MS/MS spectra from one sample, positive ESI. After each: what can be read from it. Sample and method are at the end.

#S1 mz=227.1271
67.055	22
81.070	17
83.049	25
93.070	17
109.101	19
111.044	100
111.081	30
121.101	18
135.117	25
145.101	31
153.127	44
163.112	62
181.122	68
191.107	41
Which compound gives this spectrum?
The ion is C12H19O4+. Elutes at 3.1 min.
Fragment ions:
  191.107 = C12H15O2+ (2 H2O lost)
  181.122 = C11H17O2+ (CH2O2 lost)
  163.112 = C11H15O+ (CH2O2 + H2O lost)
  153.127 = C10H17O+ (C2H2O3 lost)
  145.101 = C11H13+ (CH6O4 lost)
  135.117 = C10H15+ (C2H4O4 lost)
  121.101 = C9H13+
  111.081 = C7H11O+
  111.044 = C6H7O2+
  109.101 = C8H13+
  93.070 = C7H9+
  83.049 = C5H7O+
  81.070 = C6H9+
  67.055 = C5H7+

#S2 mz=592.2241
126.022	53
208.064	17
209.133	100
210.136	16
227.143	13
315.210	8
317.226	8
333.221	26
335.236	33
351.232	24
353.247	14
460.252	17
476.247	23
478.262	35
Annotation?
The ion is C26H42NO10S2+. Another ion of the same compound would help confirm this. Elutes at 3.0 min.
Fragment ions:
  478.262 = C22H40NO10+
  476.247 = C22H38NO10+
  460.252 = C22H38NO9+
  353.247 = C24H33O2+
  351.232 = C24H31O2+
  335.236 = C24H31O+
  333.221 = C24H29O+
  317.226 = C24H29+
  315.210 = C24H27+
  227.143 = C16H19O+
  209.133 = C16H17+
  208.064 = C7H14NO4S+
  126.022 = C2H8NO3S+

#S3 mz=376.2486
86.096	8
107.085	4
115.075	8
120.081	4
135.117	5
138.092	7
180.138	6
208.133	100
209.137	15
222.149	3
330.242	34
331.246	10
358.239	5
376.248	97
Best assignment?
C22H34NO4+; most likely C22H33NO4 as [M+H]+. No structure assigned. Elutes at 3.1 min.
Candidates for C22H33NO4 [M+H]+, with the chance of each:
  CC1(C(=O)O)CCCC2(C)C1CCC1(C)C3=C(CCC12)CN(CCO)C3=O (in silico), p=0.12
  CC1(C(=O)O)CCCC2(C)C1CCC1(C)C3=C(CCC12)C(=O)N(CCO)C3 (in silico), p=0.03
  other, p=0.85
Fragment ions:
  376.248 = C22H34NO4+ precursor
  358.239 = C22H32NO3+ (H2O lost)
  330.242 = C21H32NO2+ (CH2O2 lost)
  208.133 = C12H18NO2+
  180.138 = C11H18NO+
  138.092 = C8H12NO+
  135.117 = C10H15+
  115.075 = C6H11O2+
  86.096 = C5H12N+

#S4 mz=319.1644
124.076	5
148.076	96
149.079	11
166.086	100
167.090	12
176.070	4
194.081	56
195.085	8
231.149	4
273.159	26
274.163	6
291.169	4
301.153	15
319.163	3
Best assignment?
The ion is C17H23N2O4+. Elutes at 3.0 min.
Fragment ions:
  319.163 = C17H23N2O4+ precursor
  301.153 = C17H21N2O3+ (H2O lost)
  291.169 = C16H23N2O3+ (CO lost)
  273.159 = C16H21N2O2+ (CH2O2 lost)
  231.149 = C14H19N2O+ (C3H4O3 lost)
  194.081 = C10H12NO3+
  166.086 = C9H12NO2+
  148.076 = C9H10NO+
  124.076 = C7H10NO+

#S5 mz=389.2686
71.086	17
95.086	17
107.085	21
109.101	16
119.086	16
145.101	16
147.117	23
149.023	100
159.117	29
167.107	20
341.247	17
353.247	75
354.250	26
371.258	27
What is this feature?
C24H37O4+; most likely C24H36O4 as [M+H]+. No structure assigned. Elutes at 3.1 min.
Candidates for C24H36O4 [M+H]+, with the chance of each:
  3,12-Diketocholanic acid, CC(CCC(=O)O)C1CCC2C3CCC4CC(=O)CCC4(C)C3CC(=O)C12C, p=0.06
  CC(=O)OC1CCC2(C)C(CC=C3C2CCC2(C)C3CCC2C(C)C(=O)O)C1, p=0.06
  other, p=0.88
Fragment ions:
  371.258 = C24H35O3+ (H2O lost)
  353.247 = C24H33O2+ (2 H2O lost)
  341.247 = C23H33O2+ (CH4O2 lost)
  167.107 = C10H15O2+
  159.117 = C12H15+
  149.023 = C8H5O3+
  147.117 = C11H15+
  145.101 = C11H13+
  119.086 = C9H11+
  109.101 = C8H13+
  107.085 = C8H11+
  95.086 = C7H11+
  71.086 = C5H11+

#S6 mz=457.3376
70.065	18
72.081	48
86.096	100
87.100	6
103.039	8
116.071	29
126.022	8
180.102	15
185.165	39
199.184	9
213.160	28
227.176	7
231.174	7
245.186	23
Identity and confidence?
C23H45N4O5+; most likely C23H44N4O5 as [M+H]+. No structure assigned. Elutes at 3.0 min.
Fragment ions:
  245.186 = C12H25N2O3+
  231.174 = C16H23O+
  227.176 = C12H23N2O2+
  213.160 = C11H21N2O2+
  185.165 = C10H21N2O+
  180.102 = C10H14NO2+
  116.071 = C5H10NO2+
  103.039 = C4H7O3+
  86.096 = C5H12N+
  72.081 = C4H10N+
  70.065 = C4H8N+

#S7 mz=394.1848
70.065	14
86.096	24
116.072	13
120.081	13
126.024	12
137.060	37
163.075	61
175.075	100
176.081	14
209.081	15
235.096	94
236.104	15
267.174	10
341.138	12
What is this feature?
The ion is C20H28NO7+. Elutes at 3.0 min.
Fragment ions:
  341.138 = C20H21O5+ (2 H2O + NH3 lost)
  267.174 = C19H23O+
  236.104 = C13H16O4+•
  235.096 = C13H15O4+
  209.081 = C11H13O4+
  175.075 = C11H11O2+
  163.075 = C10H11O2+
  137.060 = C8H9O2+

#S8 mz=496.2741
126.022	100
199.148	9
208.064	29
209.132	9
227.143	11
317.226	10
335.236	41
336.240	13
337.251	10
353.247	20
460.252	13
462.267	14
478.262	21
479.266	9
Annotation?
The ion is C26H42NO6S+. Class: Steroids and steroid derivatives. Elutes at 3.1 min.
Fragment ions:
  478.262 = C26H40NO5S+ (H2O lost)
  460.252 = C26H38NO4S+ (2 H2O lost)
  353.247 = C24H33O2+
  337.251 = C24H33O+
  335.236 = C24H31O+
  317.226 = C24H29+
  227.143 = C16H19O+
  209.132 = C16H17+
  208.064 = C7H14NO4S+
  199.148 = C15H19+
  126.022 = C2H8NO3S+

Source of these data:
Organism or sample type: Mus musculus
MS platform: Q-Exactive
Preparation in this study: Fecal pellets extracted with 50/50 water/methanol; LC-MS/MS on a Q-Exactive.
Dose: 6 weeks
Material: feces
Setting: In chamber
Medium: high-fat diet
Genotype: LDLR knockout
Cage: 6
Treatment: intermittent hypoxia (IHH)
Extract: 50/50 water/methanol
Time: collection 9
Latitude and longitude as deposited: 32.84 N, 117.26 W
Dataset: Mouse Fecal Metabolites
